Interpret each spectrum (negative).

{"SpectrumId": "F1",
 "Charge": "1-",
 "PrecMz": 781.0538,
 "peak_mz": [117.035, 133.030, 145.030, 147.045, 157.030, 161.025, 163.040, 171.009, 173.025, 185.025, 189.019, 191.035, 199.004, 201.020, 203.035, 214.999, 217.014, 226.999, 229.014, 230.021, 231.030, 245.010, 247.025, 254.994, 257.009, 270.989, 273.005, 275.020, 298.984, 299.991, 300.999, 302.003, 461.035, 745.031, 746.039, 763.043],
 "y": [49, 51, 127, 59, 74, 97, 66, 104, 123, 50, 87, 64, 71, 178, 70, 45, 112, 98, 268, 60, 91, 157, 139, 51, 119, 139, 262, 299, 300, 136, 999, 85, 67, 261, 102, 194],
 "assignment": ["C8H5O-", "C8H5O2-", "C9H5O2-", "C9H7O2-", "", "C9H5O3-", "C9H7O3-", "", "", "", "", "C10H7O4-", "", "", "C11H7O4-", "", "", "", "", "", "C12H7O5-", "", "C12H7O6-", "", "", "", "", "C13H7O7-", "", "", "", "", "", "", "C34H18O20-•", "C34H19O21-"]}
Interpretation: C34H21O22-; most likely C34H22O22 as [M-H]-. No structure assigned. Energy setting: 27.5.

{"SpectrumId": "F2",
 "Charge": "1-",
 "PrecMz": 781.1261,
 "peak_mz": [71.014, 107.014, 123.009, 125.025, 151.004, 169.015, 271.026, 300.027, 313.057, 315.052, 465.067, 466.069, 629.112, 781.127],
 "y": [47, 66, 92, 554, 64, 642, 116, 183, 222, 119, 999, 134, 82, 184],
 "assignment": ["C3H3O2-", "", "", "C6H5O3-", "", "C7H5O5-", "", "C15H8O7-•", "C13H13O9-", "C16H11O7-", "C20H17O13-", "", "", "precursor"]}
Interpretation: C36H29O20-; most likely C36H30O20 as [M-H]-. No structure assigned. Energy setting: 27.5.

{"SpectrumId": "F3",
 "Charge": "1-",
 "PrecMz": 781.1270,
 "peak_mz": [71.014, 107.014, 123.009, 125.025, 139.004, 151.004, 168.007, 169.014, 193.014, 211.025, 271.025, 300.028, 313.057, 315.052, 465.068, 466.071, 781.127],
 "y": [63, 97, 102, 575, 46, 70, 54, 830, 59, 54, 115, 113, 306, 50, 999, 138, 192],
 "assignment": ["C3H3O2-", "", "", "C6H5O3-", "", "", "", "C7H5O5-", "C9H5O5-", "C9H7O6-", "", "C15H8O7-•", "C13H13O9-", "C16H11O7-", "C20H17O13-", "", "precursor"]}
Interpretation: C36H29O20-; most likely C36H30O20 as [M-H]-. No structure assigned. Energy setting: 27.5.

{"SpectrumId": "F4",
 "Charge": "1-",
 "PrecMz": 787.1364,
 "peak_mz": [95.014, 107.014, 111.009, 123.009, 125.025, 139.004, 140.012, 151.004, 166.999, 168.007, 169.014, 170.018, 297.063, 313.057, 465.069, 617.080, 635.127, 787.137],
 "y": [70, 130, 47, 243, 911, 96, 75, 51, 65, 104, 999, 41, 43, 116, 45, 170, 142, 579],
 "assignment": ["C5H3O2-", "", "C5H3O3-", "", "C6H5O3-", "", "", "", "", "C7H4O5-•", "C7H5O5-", "", "C13H13O8-", "C13H13O9-", "C20H17O13-", "C27H21O17-", "C28H27O17-", "precursor"]}
Interpretation: C35H31O21-; most likely C35H32O21 as [M-H]-. No structure assigned. Energy setting: 27.5.

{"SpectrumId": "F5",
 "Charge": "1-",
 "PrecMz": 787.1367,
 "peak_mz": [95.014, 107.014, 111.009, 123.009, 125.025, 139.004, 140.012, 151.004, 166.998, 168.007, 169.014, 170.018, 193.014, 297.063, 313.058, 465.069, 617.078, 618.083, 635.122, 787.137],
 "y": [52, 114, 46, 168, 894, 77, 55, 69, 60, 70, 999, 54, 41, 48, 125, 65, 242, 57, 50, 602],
 "assignment": ["C5H3O2-", "", "C5H3O3-", "", "C6H5O3-", "", "", "", "", "", "C7H5O5-", "", "C9H5O5-", "C13H13O8-", "C13H13O9-", "C20H17O13-", "C27H21O17-", "", "", "precursor"]}
Interpretation: C35H31O21-; most likely C35H32O21 as [M-H]-. No structure assigned. Energy setting: 27.5.

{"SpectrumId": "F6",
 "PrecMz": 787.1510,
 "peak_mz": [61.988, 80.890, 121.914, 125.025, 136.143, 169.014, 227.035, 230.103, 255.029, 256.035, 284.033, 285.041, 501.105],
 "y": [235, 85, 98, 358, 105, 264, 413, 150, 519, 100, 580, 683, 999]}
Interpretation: Not annotated. Energy setting: 27.5.

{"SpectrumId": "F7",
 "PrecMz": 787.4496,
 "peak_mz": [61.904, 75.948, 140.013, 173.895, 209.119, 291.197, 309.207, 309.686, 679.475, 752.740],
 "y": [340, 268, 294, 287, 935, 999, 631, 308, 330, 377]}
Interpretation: No annotation. Energy setting: 27.5.

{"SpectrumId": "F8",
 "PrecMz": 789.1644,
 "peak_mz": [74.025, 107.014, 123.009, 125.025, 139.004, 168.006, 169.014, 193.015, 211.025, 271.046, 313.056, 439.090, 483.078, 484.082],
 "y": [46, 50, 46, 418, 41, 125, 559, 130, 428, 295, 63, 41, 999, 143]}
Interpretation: Not annotated. Energy setting: 27.5.

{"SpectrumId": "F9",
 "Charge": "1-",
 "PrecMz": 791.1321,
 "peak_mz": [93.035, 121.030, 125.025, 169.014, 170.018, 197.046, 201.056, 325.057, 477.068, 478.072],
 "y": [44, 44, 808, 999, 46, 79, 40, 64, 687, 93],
 "assignment": ["C6H5O-", "C7H5O2-", "C6H5O3-", "C7H5O5-", "", "C9H9O5-", "C12H9O3-", "C14H13O9-", "C21H17O13-", ""]}
Interpretation: C34H31O22-; most likely C34H32O22 as [M-H]-. No structure assigned. Energy setting: 27.5.

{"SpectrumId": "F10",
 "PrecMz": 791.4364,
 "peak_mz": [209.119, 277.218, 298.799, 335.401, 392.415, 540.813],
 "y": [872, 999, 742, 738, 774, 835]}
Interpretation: Unassigned. Energy setting: 27.5.

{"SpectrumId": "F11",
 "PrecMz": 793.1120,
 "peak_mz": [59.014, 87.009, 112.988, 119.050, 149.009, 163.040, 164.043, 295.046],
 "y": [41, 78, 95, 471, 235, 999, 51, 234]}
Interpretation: Not annotated. Energy setting: 27.5.

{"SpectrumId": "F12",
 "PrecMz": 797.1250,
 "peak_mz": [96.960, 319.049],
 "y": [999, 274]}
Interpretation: No confident match or formula. Energy setting: 27.5.

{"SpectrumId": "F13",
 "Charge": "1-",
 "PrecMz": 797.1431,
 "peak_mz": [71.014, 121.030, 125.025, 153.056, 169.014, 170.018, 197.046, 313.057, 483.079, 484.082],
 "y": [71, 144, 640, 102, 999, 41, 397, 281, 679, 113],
 "assignment": ["C3H3O2-", "C7H5O2-", "C6H5O3-", "C8H9O3-", "C7H5O5-", "", "C9H9O5-", "C13H13O9-", "C20H19O14-", ""]}
Interpretation: Composition C33H33O23-; not identified further. Likely class: Tannins. Energy setting: 27.5.

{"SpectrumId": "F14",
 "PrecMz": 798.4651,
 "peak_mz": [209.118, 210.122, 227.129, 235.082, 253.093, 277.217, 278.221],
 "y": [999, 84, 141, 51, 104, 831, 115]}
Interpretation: Unknown. Energy setting: 27.5.

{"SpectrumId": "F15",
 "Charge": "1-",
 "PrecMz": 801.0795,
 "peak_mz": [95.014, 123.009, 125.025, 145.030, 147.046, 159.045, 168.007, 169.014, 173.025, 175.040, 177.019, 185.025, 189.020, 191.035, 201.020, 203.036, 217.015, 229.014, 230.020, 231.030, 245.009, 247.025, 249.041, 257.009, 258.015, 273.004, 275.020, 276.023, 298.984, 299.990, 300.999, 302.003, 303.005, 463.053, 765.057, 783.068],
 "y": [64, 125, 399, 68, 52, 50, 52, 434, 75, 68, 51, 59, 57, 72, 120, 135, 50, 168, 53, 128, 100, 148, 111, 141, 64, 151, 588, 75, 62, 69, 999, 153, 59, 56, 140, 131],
 "assignment": ["C5H3O2-", "", "C6H5O3-", "C9H5O2-", "C9H7O2-", "C10H7O2-", "", "C7H5O5-", "", "C10H7O3-", "C9H5O4-", "", "", "C10H7O4-", "", "C11H7O4-", "", "", "", "C12H7O5-", "", "C12H7O6-", "C12H9O6-", "", "", "", "C13H7O7-", "", "", "", "", "", "", "C20H15O13-", "C34H21O21-", "C34H23O22-"]}
Interpretation: C34H25O23-; most likely C34H26O23 as [M-H]-. No structure assigned. Energy setting: 27.5.

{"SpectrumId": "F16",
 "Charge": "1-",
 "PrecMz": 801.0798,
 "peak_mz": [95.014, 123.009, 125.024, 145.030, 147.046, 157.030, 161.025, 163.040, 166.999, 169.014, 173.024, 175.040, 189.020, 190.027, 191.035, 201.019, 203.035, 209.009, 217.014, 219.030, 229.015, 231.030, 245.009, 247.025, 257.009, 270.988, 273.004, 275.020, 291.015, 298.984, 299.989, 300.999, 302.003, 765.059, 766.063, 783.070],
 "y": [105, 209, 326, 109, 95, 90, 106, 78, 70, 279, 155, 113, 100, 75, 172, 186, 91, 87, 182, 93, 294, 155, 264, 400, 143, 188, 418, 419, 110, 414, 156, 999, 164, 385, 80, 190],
 "assignment": ["C5H3O2-", "", "C6H5O3-", "C9H5O2-", "C9H7O2-", "", "C9H5O3-", "C9H7O3-", "", "C7H5O5-", "", "C10H7O3-", "", "", "C10H7O4-", "", "C11H7O4-", "C9H5O6-", "", "C11H7O5-", "", "C12H7O5-", "", "C12H7O6-", "", "", "", "C13H7O7-", "C13H7O8-", "", "", "", "", "C34H21O21-", "", "C34H23O22-"]}
Interpretation: C34H25O23-; most likely C34H26O23 as [M-H]-. No structure assigned. Energy setting: 27.5.

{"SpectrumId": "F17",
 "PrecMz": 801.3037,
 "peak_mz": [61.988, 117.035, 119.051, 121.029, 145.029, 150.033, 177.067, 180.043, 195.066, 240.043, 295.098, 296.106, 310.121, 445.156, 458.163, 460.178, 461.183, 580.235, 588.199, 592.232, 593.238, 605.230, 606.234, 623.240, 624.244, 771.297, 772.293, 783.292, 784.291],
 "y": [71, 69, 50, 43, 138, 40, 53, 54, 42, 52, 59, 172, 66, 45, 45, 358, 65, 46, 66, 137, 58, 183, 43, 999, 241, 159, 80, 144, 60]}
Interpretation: Not annotated. Energy setting: 27.5.

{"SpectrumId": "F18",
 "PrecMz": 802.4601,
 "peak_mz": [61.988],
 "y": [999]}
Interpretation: Not annotated. Energy setting: 27.5.

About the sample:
Study organism: Persicaria chinensis
Mass spectrometer: Q Exactive
Project: Reference metabolome of Persicaria chinensis, several tissues, redundant spectra removed
